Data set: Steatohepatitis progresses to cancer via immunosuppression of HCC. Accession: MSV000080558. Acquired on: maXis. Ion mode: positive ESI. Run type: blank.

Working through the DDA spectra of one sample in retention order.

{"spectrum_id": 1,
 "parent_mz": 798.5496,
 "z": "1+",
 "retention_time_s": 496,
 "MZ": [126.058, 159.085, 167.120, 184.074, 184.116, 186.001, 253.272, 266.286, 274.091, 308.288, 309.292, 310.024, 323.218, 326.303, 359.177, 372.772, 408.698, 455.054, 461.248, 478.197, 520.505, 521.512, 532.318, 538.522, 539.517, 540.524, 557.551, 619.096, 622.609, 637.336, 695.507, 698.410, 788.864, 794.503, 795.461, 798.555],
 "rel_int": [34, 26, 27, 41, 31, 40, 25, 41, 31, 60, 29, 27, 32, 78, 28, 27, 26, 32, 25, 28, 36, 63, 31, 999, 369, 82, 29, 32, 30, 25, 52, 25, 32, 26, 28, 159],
 "ann": ["", "", "", "", "", "C6H4NO6+", "", "C18H36N+", "", "", "", "", "", "C20H40NO2+", "", "", "", "", "", "", "", "C38H65+", "", "C34H68NO3+", "C38H67O+", "", "", "", "", "", "C40H71O9+ (loss of H10NO3P)", "", "", "", "", "C40H81NO12P+ (precursor)"]}
Call: C40H81NO12P+; most likely C40H80NO12P as [M+H]+. No structure assigned. Likely class: Sphingolipids.

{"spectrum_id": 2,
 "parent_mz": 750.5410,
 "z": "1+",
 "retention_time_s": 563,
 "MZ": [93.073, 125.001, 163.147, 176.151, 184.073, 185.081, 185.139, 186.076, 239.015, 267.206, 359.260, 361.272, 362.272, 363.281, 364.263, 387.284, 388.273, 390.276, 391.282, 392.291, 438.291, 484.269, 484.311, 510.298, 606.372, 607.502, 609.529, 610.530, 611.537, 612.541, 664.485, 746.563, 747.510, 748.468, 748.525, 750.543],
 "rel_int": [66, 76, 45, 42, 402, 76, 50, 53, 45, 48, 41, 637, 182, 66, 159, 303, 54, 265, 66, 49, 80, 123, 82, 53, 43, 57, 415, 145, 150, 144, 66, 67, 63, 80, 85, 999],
 "ann": ["", "C2H6O4P+", "C12H19+", "", "C5H15NO4P+", "C9H13O4+", "", "", "", "C13H32O3P+", "C23H35O3+", "C23H37O3+", "", "", "", "", "", "", "C24H39O4+", "", "", "", "", "C27H45NO6P+", "", "", "C41H69O3+ (loss of C2H8NO4P)", "", "", "", "C42H67NO3P+ (loss of CH10O4)", "", "", "", "", "C43H77NO7P+ (precursor)"]}
Call: The ion is C43H77NO7P+. Likely class: Glycerophospholipids.

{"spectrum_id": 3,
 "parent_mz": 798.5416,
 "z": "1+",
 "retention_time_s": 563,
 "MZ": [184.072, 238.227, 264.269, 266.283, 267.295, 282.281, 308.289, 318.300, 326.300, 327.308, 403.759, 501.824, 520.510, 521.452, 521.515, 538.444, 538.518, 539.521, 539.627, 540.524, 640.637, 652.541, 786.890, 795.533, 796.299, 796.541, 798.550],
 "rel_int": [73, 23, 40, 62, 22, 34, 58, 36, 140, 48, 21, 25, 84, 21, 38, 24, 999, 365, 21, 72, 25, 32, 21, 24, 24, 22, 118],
 "ann": ["C5H15NO4P+", "", "C18H34N+", "C18H36N+", "", "", "", "", "", "C24H39+", "", "", "C34H66NO2+", "", "", "", "C34H68NO3+", "", "", "", "", "", "", "", "", "", "C40H81NO12P+ (precursor)"]}
Call: C40H81NO12P+; most likely C40H80NO12P as [M+H]+. No structure assigned. Likely class: Sphingolipids.

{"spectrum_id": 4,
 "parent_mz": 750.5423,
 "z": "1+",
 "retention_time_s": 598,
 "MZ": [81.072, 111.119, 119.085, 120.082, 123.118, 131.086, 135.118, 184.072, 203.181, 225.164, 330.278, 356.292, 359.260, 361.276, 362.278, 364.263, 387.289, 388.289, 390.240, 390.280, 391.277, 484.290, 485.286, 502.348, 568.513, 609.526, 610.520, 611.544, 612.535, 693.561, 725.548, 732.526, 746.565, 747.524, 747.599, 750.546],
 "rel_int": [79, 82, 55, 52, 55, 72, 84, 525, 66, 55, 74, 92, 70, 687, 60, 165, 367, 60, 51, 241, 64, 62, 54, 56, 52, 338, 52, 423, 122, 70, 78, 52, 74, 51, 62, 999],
 "ann": ["C6H9+", "", "C9H11+", "C8H10N+", "C9H15+", "C10H11+", "C10H15+", "C5H15NO4P+", "C15H23+", "C17H21+", "C22H36NO+", "", "C23H35O3+", "", "", "", "C25H39O3+", "", "", "", "", "", "", "", "", "C41H69O3+ (loss of C2H8NO4P)", "", "C41H71O3+ (loss of C2H6NO4P)", "C40H70NO3+ (loss of C3H7O4P)", "", "", "C43H75NO6P+ (loss of H2O)", "", "", "", "C43H77NO7P+ (precursor)"]}
Call: The ion is C43H77NO7P+. Likely class: Glycerophospholipids.

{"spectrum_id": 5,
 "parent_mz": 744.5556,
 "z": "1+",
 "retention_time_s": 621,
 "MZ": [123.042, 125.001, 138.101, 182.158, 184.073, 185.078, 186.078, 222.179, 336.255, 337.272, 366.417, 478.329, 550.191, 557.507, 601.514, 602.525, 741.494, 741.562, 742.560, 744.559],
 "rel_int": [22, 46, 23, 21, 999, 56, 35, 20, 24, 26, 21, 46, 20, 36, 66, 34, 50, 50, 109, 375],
 "ann": ["", "C2H6O4P+", "", "", "C5H15NO4P+", "", "", "", "", "", "", "C24H49NO6P+", "", "", "", "", "", "", "", "C41H79NO8P+ (precursor)"]}
Call: The ion is C41H79NO8P+. Likely class: Glycerophospholipids.
